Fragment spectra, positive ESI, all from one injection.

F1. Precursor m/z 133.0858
79.0543,4 C6H7+ loss of 3 H2O
86.0963,4
89.0597,100 C4H9O2+ loss of C2H4O
90.0631,3
91.0541,9
103.0544,3
105.0699,64
106.0731,2
115.0543,2
133.0856,7
Interpretation: Composition C6H13O3+; not identified further. Possibly formed in the source. Confidence 0.99. Retention 3.2 min.

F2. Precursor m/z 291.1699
55.0547,28 C4H7+
83.0857,55 C6H11+
126.0913,100 C7H12NO+ loss of C9H11NO2
127.0947,3
138.0913,5 C8H12NO+ loss of C8H11NO2
166.0863,69 C9H12NO2+ loss of C7H11NO
167.0901,2
203.0701,4
273.1849,3
291.1698,15 C16H23N2O3+ precursor
Interpretation: Best ion formula, uncertain: C16H23N2O3+. Confidence 0.68. Retention 3.3 min.

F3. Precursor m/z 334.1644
107.0493,25 C7H7O+
133.0645,59 C9H9O+
150.0914,25 C9H12NO+ loss of C9H12O4
166.0866,31 C9H12NO2+ loss of C9H12O3
187.0756,24 C12H11O2+ loss of C6H13NO3
192.1015,28 C11H14NO2+ loss of C7H10O3
208.0963,39 C11H14NO3+ loss of C7H10O2
209.1036,22 C11H15NO3+•
210.1120,45 C11H16NO3+ loss of C7H8O2
281.1171,100 C18H17O3+ loss of 2 H2O + NH3
Interpretation: Composition C18H24NO5+; not identified further. Confidence 0.99. Retention 3.3 min.

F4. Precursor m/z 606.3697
87.0441,100 C4H7O2+
88.0475,2
89.0597,28 C4H9O2+
131.0703,4
133.0859,14
177.1121,3
219.1226,2
Interpretation: C26H56NO14+; most likely C26H52O14 as [M+NH4]+. No structure assigned. Class: Carboxylic acids and derivatives. Confidence 1.00. Retention 3.3 min.
Structure candidates for C26H52O14 [M+NH4]+, most likely first: CC(=O)OCCOCCOCCOCCOCCOCCOCCOCCOCCOCCOCCOCCO (in silico) (0.23); something else (0.77)

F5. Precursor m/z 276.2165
57.0704,8 C4H9+
71.0858,7 C5H11+
74.0603,5 C3H8NO+
100.0756,6 C5H10NO+ loss of C9H20O3
118.0862,88 C5H12NO2+ loss of C9H18O2
146.0811,12 C6H12NO3+ loss of C8H18O
164.0917,31 C6H14NO4+ loss of C8H16
186.1853,5 C11H24NO+ loss of C3H6O3
232.1909,5 C12H26NO3+ loss of C2H4O
276.2167,100 C14H30NO4+ precursor
Interpretation: Composition C14H30NO4+; not identified further. Class: Carboxylic acids and derivatives. Confidence 0.95. Retention 3.3 min.

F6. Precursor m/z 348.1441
84.0809,4
89.0596,14 C4H9O2+
133.0858,6
206.0810,6 C11H12NO3+ loss of C7H10O3
221.0959,5 C16H13O+ loss of C2H9NO5
224.0910,4 C11H14NO4+ loss of C7H8O2
249.0908,11 C17H13O2+ loss of CH9NO4
267.1014,34 C17H15O3+ loss of CH7NO3
295.0960,100 C18H15O4+ loss of 2 H2O + NH3
313.1068,5 C18H17O5+ loss of H2O + NH3
Interpretation: C18H22NO6+; most likely C18H18O6 as [M+NH4]+. No structure assigned. Confidence 0.94. Retention 3.4 min.

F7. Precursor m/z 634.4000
73.0286,16 C3H5O2+
87.0441,23 C4H7O2+
89.0597,100 C4H9O2+
113.0590,3
115.0753,44 C6H11O2+
131.0702,5 C6H11O3+
133.0858,53
159.1012,2
177.1119,9 C8H17O4+
343.1666,6
Interpretation: C28H60NO14+; most likely C28H56O14 as [M+NH4]+. No structure assigned. Confidence 0.97. Retention 3.4 min.
Structure candidates for C28H56O14 [M+NH4]+, most likely first: C=COCCOCCOCCOCCOCCOCCOCCOCCOCCOCCOCCOCCOCCO (in silico) (0.09); OCCOCCOCCOCCOCCOCCOCC=CCOCCOCCOCCOCCOCCOCCO (in silico) (0.04); CCCC(=O)OCCOCCOCCOCCOCCOCCOCCOCCOCCOCCOCCOCCO (0.04); something else (0.83)

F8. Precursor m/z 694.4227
73.0649,2
87.0441,100 C4H7O2+
88.0474,2
89.0597,30 C4H9O2+
103.0390,2
117.0911,1
131.0702,5 C6H11O3+
133.0858,16
177.1121,4
219.1217,2
Interpretation: C30H64NO16+; most likely C30H60O16 as [M+NH4]+. No structure assigned. Class: Organooxygen compounds. Confidence 0.98. Retention 3.5 min.
Structure candidates for C30H60O16 [M+NH4]+, most likely first: CC(=O)OCCOCCOCCOCCOCCOCCOCCOCCOCCOCCOCCOCCOCCOCCO (in silico) (0.18); something else (0.82)

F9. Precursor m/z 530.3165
87.0441,8 C4H7O2+
89.0596,45 C4H9O2+
133.0858,22
143.0703,7 C7H11O3+
169.0857,21 C9H13O3+
180.1020,6 C10H14NO2+
187.0963,100 C9H15O4+
231.1227,20 C11H19O5+
275.1478,12 C13H23O6+
319.1749,5
Interpretation: C23H48NO12+; most likely C23H44O12 as [M+NH4]+. No structure assigned. Confidence 0.95. Retention 3.5 min.
Structure candidates for C23H44O12 [M+NH4]+, most likely first: O=C(O)CCCCCC(=O)OCCOCCOCCOCCOCCOCCOCCOCCO (in silico) (0.16); something else (0.84)

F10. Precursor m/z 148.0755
79.0544,4 C6H7+ loss of C3H3NO
84.0809,3
91.0542,7 C7H7+ loss of C2H3NO
93.0698,5 C7H9+ loss of C2HNO
105.0335,3 C7H5O+ loss of C2H5N
105.0698,10 C8H9+ loss of HNCO
106.0651,44 C7H8N+ loss of C2H2O
119.0854,9
120.0806,5 C8H10N+ loss of CO
148.0756,100 C9H10NO+ precursor
Interpretation: Composition C9H10NO+; not identified further. Confidence 0.99. Retention 3.5 min.

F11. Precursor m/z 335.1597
133.1010,14
138.0913,15 C8H12NO+ loss of C9H11NO4
176.1069,8 C11H14NO+ loss of C6H9NO4
179.1176,19 C10H15N2O+ loss of C7H8O4
192.1017,15 C11H14NO2+ loss of C6H9NO3
207.1127,100 C11H15N2O2+ loss of C6H8O3
208.1201,23 C11H16N2O2+•
209.1279,11 C11H17N2O2+ loss of C6H6O3
317.1497,11 C17H21N2O4+ loss of H2O
335.1579,52 C17H23N2O5+ precursor
Interpretation: C17H23N2O5+; most likely C17H22N2O5 as [M+H]+. No structure assigned. Confidence 0.81. Retention 3.6 min.

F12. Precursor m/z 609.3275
89.0597,58
133.0857,26
299.1385,18 C17H19N2O3+
343.1650,27 C19H23N2O4+
344.1738,22 C19H24N2O4+•
359.1599,37 C19H23N2O5+
466.2331,100 C26H32N3O5+ loss of C7H13NO2
467.2386,32
468.2494,20 C26H34N3O5+ loss of C7H11NO2
591.3159,17 C33H43N4O6+ loss of H2O
Interpretation: C33H45N4O7+; most likely C33H44N4O7 as [M+H]+. No structure assigned. Class: Tetrapyrroles and derivatives. Confidence 0.94. Retention 3.6 min.

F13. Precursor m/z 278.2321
58.0656,4 C3H8N+
74.0603,3 C3H8NO+
86.0600,5 C4H8NO+ loss of C10H24O3
88.0757,8 C4H10NO+ loss of C10H22O3
104.0705,4 C4H10NO2+ loss of C10H22O2
132.1017,2 C6H14NO2+ loss of C8H18O2
166.1073,5 C6H16NO4+ loss of C8H16
186.1850,39 C11H24NO+ loss of C3H8O3
230.2113,14 C13H28NO2+ loss of CH4O2
278.2320,100 C14H32NO4+ precursor
Interpretation: Composition C14H32NO4+; not identified further. Class: Organonitrogen compounds. Confidence 0.97. Retention 3.6 min.

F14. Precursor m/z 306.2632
70.0654,6 C4H8N+
88.0756,7 C4H10NO+
102.0911,4 C5H12NO+
132.1018,5 C6H14NO2+ loss of C10H22O2
146.1172,6 C7H16NO2+ loss of C9H20O2
180.1019,7
181.1050,3
200.2006,33 C12H26NO+ loss of C4H10O3
244.2268,41 C14H30NO2+ loss of C2H6O2
306.2631,100 C16H36NO4+ precursor
Interpretation: Composition C16H36NO4+; not identified further. Confidence 0.99. Retention 3.6 min.

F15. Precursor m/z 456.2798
83.0855,8 C6H11+
89.0598,10 C4H9O2+
192.1017,6 C11H14NO2+
201.1119,100 C10H17O4+
202.0836,7
245.1383,13 C12H21O5+
289.1632,8
330.1810,17
331.1852,6
421.2436,6 C20H37O9+ loss of H2O + NH3
Interpretation: C20H42NO10+; most likely C20H38O10 as [M+NH4]+. No structure assigned. Confidence 0.95. Retention 3.6 min.
Structure candidates for C20H38O10 [M+NH4]+, most likely first: O=C(O)CCCCCCC(=O)OCCOCCOCCOCCOCCOCCO (in silico) (0.18); something else (0.82)

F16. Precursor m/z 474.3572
81.0336,2 C5H5O+
89.0596,4
100.0756,5 C5H10NO+
128.0705,37 C6H10NO2+
140.1067,3 C8H14NO+
147.1164,3 C11H15+
156.1018,2 C8H14NO2+
272.1390,2
299.2356,3
474.3575,100 C29H48NO4+ precursor
Interpretation: Composition C29H48NO4+; not identified further. Confidence 0.93. Retention 3.6 min.

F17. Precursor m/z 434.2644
86.0964,53 C5H12N+
89.0596,19
108.0805,15 C7H10N+
168.1018,39 C9H14NO2+
194.1047,35 C10H14N2O2+•
263.1751,46 C15H23N2O2+ loss of C8H13NO3
291.1693,27 C16H23N2O3+ loss of C7H13NO2
309.1801,35 C16H25N2O4+ loss of C7H11NO
321.1804,17 C17H25N2O4+ loss of C6H11NO
434.2647,100 C23H36N3O5+ precursor
Interpretation: Composition C23H36N3O5+; not identified further. Confidence 0.98. Retention 3.6 min.

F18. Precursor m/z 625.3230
89.0597,46
124.0759,19 C7H10NO+
180.1016,39 C10H14NO2+
301.1542,22 C17H21N2O3+
303.1695,15 C17H23N2O3+
359.1604,19 C19H23N2O5+
377.1711,100 C19H25N2O6+
470.2287,23 C25H32N3O6+ loss of C8H13NO2
500.2369,78
501.2416,16
Interpretation: C33H45N4O8+; most likely C33H44N4O8 as [M+H]+. No structure assigned. Class: Tetrapyrroles and derivatives. Confidence 0.94. Retention 3.7 min.

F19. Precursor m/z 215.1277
55.0546,12 C4H7+ loss of C7H12O4
72.0809,15
83.0856,13 C6H11+ loss of C5H8O4
91.0540,7 C7H7+ loss of C4H12O4
97.1011,33 C7H13+ loss of C4H6O4
105.0697,13 C8H9+ loss of C3H10O4
107.0852,7 C8H11+ loss of C3H8O4
125.0959,21 C8H13O+ loss of C3H6O3
133.1010,11
215.1273,100 C11H19O4+ precursor
Interpretation: Composition C11H19O4+; not identified further. Confidence 1.00. Retention 3.7 min.
Structure candidates, most likely first: Ethylene azelate, O=C1CCCCCCCC(=O)OCCO1 as [M+H]+ (0.16); 9-(2-hydroxyethoxy)-9-oxononanoic acid, O=C(O)CCCCCCCC(=O)OCCO as [M+H-H2O]+ (in silico) (0.08); something else (0.76)

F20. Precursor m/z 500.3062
83.0856,8 C6H11+
89.0596,14 C4H9O2+
111.0805,4
133.0857,10
183.1019,5 C10H15O3+
201.1119,100 C10H17O4+
202.1151,4
245.1380,17 C12H21O5+
289.1640,10
333.1909,4
Interpretation: C22H46NO11+; most likely C22H42O11 as [M+NH4]+. No structure assigned. Confidence 0.97. Retention 3.7 min.

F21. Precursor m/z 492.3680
87.0443,2
89.0597,8
100.0759,6 C5H10NO+
128.0704,13 C6H10NO2+
133.0855,4
180.1019,4
202.0839,11
299.2369,2
474.3575,100 C29H48NO4+ loss of H2O
475.3614,12
Interpretation: C29H50NO5+; most likely C29H49NO5 as [M+H]+. No structure assigned. Class: Steroids and steroid derivatives. Confidence 0.89. Retention 3.7 min.

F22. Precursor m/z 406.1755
73.0285,6 C3H5O2+
89.0595,14
130.0653,6 C9H8N+
133.0860,7
144.0806,15 C10H10N+
261.1019,100 C17H13N2O+ loss of C6H11NO3
262.1049,7
289.0962,13 C18H13N2O2+ loss of C5H11NO2
360.1703,8 C22H22N3O2+ loss of CH2O2
406.1757,86 C23H24N3O4+ precursor
Interpretation: C23H24N3O4+; most likely C23H23N3O4 as [M+H]+. No structure assigned. Class: Carboxylic acids and derivatives. Confidence 0.84. Retention 3.7 min.

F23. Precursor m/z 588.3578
83.0856,9 C6H11+
89.0597,25 C4H9O2+
133.0858,13
183.1015,6 C10H15O3+
201.1119,100 C10H17O4+
202.1153,4
245.1381,19 C12H21O5+
289.1640,10 C14H25O6+
333.1904,4
343.1655,10
Interpretation: C26H54NO13+; most likely C26H50O13 as [M+NH4]+. No structure assigned. Class: Fatty Acyls. Confidence 0.99. Retention 3.8 min.
Structure candidates for C26H50O13 [M+NH4]+, most likely first: O=C(CCCCCCC(=O)OCCOCCOCCOCCOCCO)OCCOCCOCCOCCO (in silico) (0.19); something else (0.81)

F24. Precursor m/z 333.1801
120.0807,7 C8H10N+
162.0913,7 C10H12NO+ loss of C8H13NO3
243.1488,8 C15H19N2O+ loss of C3H6O3
245.1283,11 C14H17N2O2+ loss of C4H8O2
257.1645,100 C16H21N2O+ loss of C2H4O3
258.1679,8
260.1515,7
301.1540,26 C17H21N2O3+ loss of CH4O
302.1612,13
333.1803,40 C18H25N2O4+ precursor
Interpretation: C18H25N2O4+; most likely C18H24N2O4 as [M+H]+. No structure assigned. Confidence 0.98. Retention 3.8 min.

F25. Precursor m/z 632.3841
83.0856,8 C6H11+
87.0442,5 C4H7O2+
89.0597,29 C4H9O2+
133.0858,15
183.1013,7 C10H15O3+
201.1119,100 C10H17O4+
202.1158,4
245.1382,20 C12H21O5+
289.1635,12 C14H25O6+
333.1905,4 C16H29O7+
Interpretation: C28H58NO14+; most likely C28H54O14 as [M+NH4]+. No structure assigned. Confidence 0.99. Retention 3.9 min.
Structure candidates for C28H54O14 [M+NH4]+, most likely first: O=C(CCCCCCC(=O)OCCOCCOCCOCCOCCO)OCCOCCOCCOCCOCCO (in silico) (0.13); O=C(O)CCCCCCC(=O)OCCOCCOCCOCCOCCOCCOCCOCCOCCOCCO (in silico) (0.06); something else (0.81)

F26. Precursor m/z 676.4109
83.0856,11 C6H11+
87.0441,4
89.0597,31 C4H9O2+
111.0803,5 C7H11O+
133.0858,17
183.1015,7 C10H15O3+
201.1118,100 C10H17O4+
202.1150,5
245.1380,18 C12H21O5+
289.1641,13 C14H25O6+
Interpretation: C30H62NO15+; most likely C30H58O15 as [M+NH4]+. No structure assigned. Confidence 0.92. Retention 3.9 min.
Structure candidates for C30H58O15 [M+NH4]+, most likely first: O=C(O)CCCCCCC(=O)OCCOCCOCCOCCOCCOCCOCCOCCOCCOCCOCCO (in silico) (0.07); O=C(CCCCCCC(=O)OCCOCCOCCOCCOCCOCCO)OCCOCCOCCOCCOCCO (in silico) (0.04); something else (0.89)

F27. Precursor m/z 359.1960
89.0595,2
121.0645,2
124.0757,4
134.0963,2
174.0912,10 C11H12NO+ loss of C9H15NO3
192.1017,10 C11H14NO2+ loss of C9H13NO2
206.1174,5 C12H16NO2+ loss of C8H11NO2
234.1123,100 C13H16NO3+ loss of C7H11NO
235.1156,7
236.1279,3
Interpretation: Composition C20H27N2O4+; not identified further. Confidence 0.94. Retention 3.9 min.

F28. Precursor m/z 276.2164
87.0441,100 C4H7O2+ loss of C10H23NO2
88.0757,10 C4H10NO+ loss of C10H20O3
93.0697,4
132.1018,5 C6H14NO2+ loss of C8H16O2
150.0919,5 C9H12NO+ loss of C5H18O3
150.1123,9 C6H16NO3+ loss of C8H14O
171.1379,6 C10H19O2+ loss of C4H11NO2
214.1801,32 C12H24NO2+ loss of C2H6O2
258.2065,5 C14H28NO3+ loss of H2O
276.2169,15 C14H30NO4+ precursor
Interpretation: Composition C14H30NO4+; not identified further. Confidence 0.99. Retention 4.0 min.

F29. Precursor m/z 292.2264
108.0807,26 C7H10N+ loss of C11H20O2
126.0913,6 C7H12NO+ loss of C11H18O
150.0912,12 C9H12NO+ loss of C9H18O
151.1115,5 C10H15O+ loss of C8H15NO
166.0861,89 C9H12NO2+ loss of C9H18
167.0898,23
168.1018,76 C9H14NO2+ loss of C9H16
274.2158,21 C18H28NO+ loss of H2O
275.1743,4
292.2264,100 C18H30NO2+ precursor
Interpretation: Composition C18H30NO2+; not identified further. Confidence 0.99. Retention 4.0 min.

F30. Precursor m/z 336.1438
124.0758,8 C7H10NO+
129.0545,7 C6H9O3+
138.0912,81 C8H12NO+ loss of C9H10O5
139.0390,8 C7H7O3+ loss of C10H15NO3
164.0704,100 C9H10NO2+ loss of C8H12O4
166.0864,7 C9H12NO2+ loss of C8H10O4
195.1383,7 C12H19O2+ loss of C5H3NO4
208.0966,96 C11H14NO3+ loss of C6H8O3
210.1119,13 C11H16NO3+ loss of C6H6O3
276.1235,8 C15H18NO4+ loss of C2H4O2
Interpretation: Composition C17H22NO6+; not identified further. Confidence 0.94. Retention 4.0 min.

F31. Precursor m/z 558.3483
89.0597,17 C4H9O2+
97.1011,6 C7H13+
125.0960,6 C8H13O+
133.0858,8
197.1169,3
215.1278,100 C11H19O4+
216.1310,5
259.1536,12 C13H23O5+
303.1795,9 C15H27O6+
347.2061,3
Interpretation: C25H52NO12+; most likely C25H48O12 as [M+NH4]+. No structure assigned. Confidence 1.00. Retention 4.0 min.
Structure candidates for C25H48O12 [M+NH4]+, most likely first: O=C(O)CCCCCCCC(=O)OCCOCCOCCOCCOCCOCCOCCOCCO (in silico) (0.13); O=C(CCCCCCCC(=O)OCCOCCOCCOCCO)OCCOCCOCCOCCO (in silico) (0.09); something else (0.78)

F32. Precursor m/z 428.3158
89.0596,5
100.0754,5 C5H10NO+
128.0704,23 C6H10NO2+
156.1019,6 C8H14NO2+
161.1322,8 C12H17+
180.1020,3 C10H14NO2+
255.2105,3 C19H27+ loss of C8H15NO3
271.2050,4 C19H27O+ loss of C8H15NO2
273.2209,7 C19H29O+ loss of C8H13NO2
428.3155,100 C27H42NO3+ precursor
Interpretation: Composition C27H42NO3+; not identified further. Confidence 1.00. Retention 4.0 min.

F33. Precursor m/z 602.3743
89.0596,22 C4H9O2+
97.1011,7 C7H13+
125.0959,7 C8H13O+
133.0857,11
197.1169,3
215.1276,100 C11H19O4+
216.1310,6
259.1535,14 C13H23O5+
303.1792,9 C15H27O6+
347.2060,4
Interpretation: C27H56NO13+; most likely C27H52O13 as [M+NH4]+. No structure assigned. Confidence 0.98. Retention 4.1 min.
Structure candidates for C27H52O13 [M+NH4]+, most likely first: O=C(O)CCCCCCCC(=O)OCCOCCOCCOCCOCCOCCOCCOCCOCCO (in silico) (0.15); O=C(CCCCCCCC(=O)OCCOCCOCCOCCOCCO)OCCOCCOCCOCCO (in silico) (0.07); something else (0.78)

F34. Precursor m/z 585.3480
89.0597,26 C4H9O2+
97.1014,9 C7H13+
99.0442,5 C5H7O2+
125.0961,7 C8H13O+
133.0860,13
215.1278,100 C11H19O4+
216.1315,5
259.1539,13 C13H23O5+
269.1194,11
303.1790,8 C15H27O6+
Interpretation: Composition C27H53O13+; not identified further. Confidence 0.94. Retention 4.1 min.

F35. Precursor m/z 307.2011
55.0547,3
83.0856,5 C6H11+
122.0963,39 C8H12N+ loss of C9H15NO3
126.0912,8 C7H12NO+ loss of C10H15NO2
164.1069,11 C10H14NO+ loss of C7H13NO2
182.1174,100 C10H16NO2+ loss of C7H11NO
183.1208,5
247.1802,17 C15H23N2O+ loss of C2H4O2
289.1909,2
307.2007,7 C17H27N2O3+ precursor
Interpretation: Best ion formula, uncertain: C17H27N2O3+. Confidence 0.51. Retention 4.1 min.

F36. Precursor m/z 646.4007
89.0596,27 C4H9O2+
97.1011,7 C7H13+
125.0959,7 C8H13O+
133.0857,13
197.1169,3
215.1277,100 C11H19O4+
216.1310,5
259.1535,14 C13H23O5+
303.1794,9 C15H27O6+
347.2057,3
Interpretation: C29H60NO14+; most likely C29H56O14 as [M+NH4]+. No structure assigned. Confidence 0.99. Retention 4.1 min.
Structure candidates for C29H56O14 [M+NH4]+, most likely first: O=C(O)CCCCCCCC(=O)OCCOCCOCCOCCOCCOCCOCCOCCOCCOCCO (in silico) (0.16); something else (0.84)

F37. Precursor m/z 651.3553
73.0287,5 C3H5O2+
87.0441,12 C4H7O2+
89.0596,47 C4H9O2+
133.0860,19
177.1124,4 C8H17O4+
180.1012,4
233.1283,5
331.1611,5
463.2510,3 C20H40NaO10+ loss of C9H16O4
651.3566,100 C29H56NaO14+ precursor
Interpretation: C29H56NaO14+; most likely C29H56O14 as [M+Na]+. No structure assigned. This ion alone may not settle the call. Confidence 0.92. Retention 4.1 min.

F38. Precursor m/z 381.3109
67.0544,7 C5H7+
72.0810,100 C4H10N+
81.0700,7 C6H9+
89.1073,60 C4H13N2+
95.0854,10 C7H11+
98.0600,9 C5H8NO+
229.1946,10
346.2729,12 C22H36NO2+ loss of H2O + NH3
363.3003,36 C22H39N2O2+ loss of H2O
381.3091,15 C22H41N2O3+ precursor
Interpretation: C22H41N2O3+; most likely C22H40N2O3 as [M+H]+. No structure assigned. Confidence 0.81. Retention 4.1 min.
Structure candidates for C22H40N2O3 [M+H]+, most likely first: CCCCCC(O)C=CC1CCC(=O)C1CCCCC(=O)NCCCCN (in silico) (0.11); something else (0.89)

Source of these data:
Species: Homo sapiens
MS platform: Q Exactive
Sample: time: visit 1; extract: ethanol-water (9:1); method: C18 reverse phase, positive mode, Q Exactive; material: stool; treatment: baseline (normal sleep)
Title: ONR Primary - Stool
Accession: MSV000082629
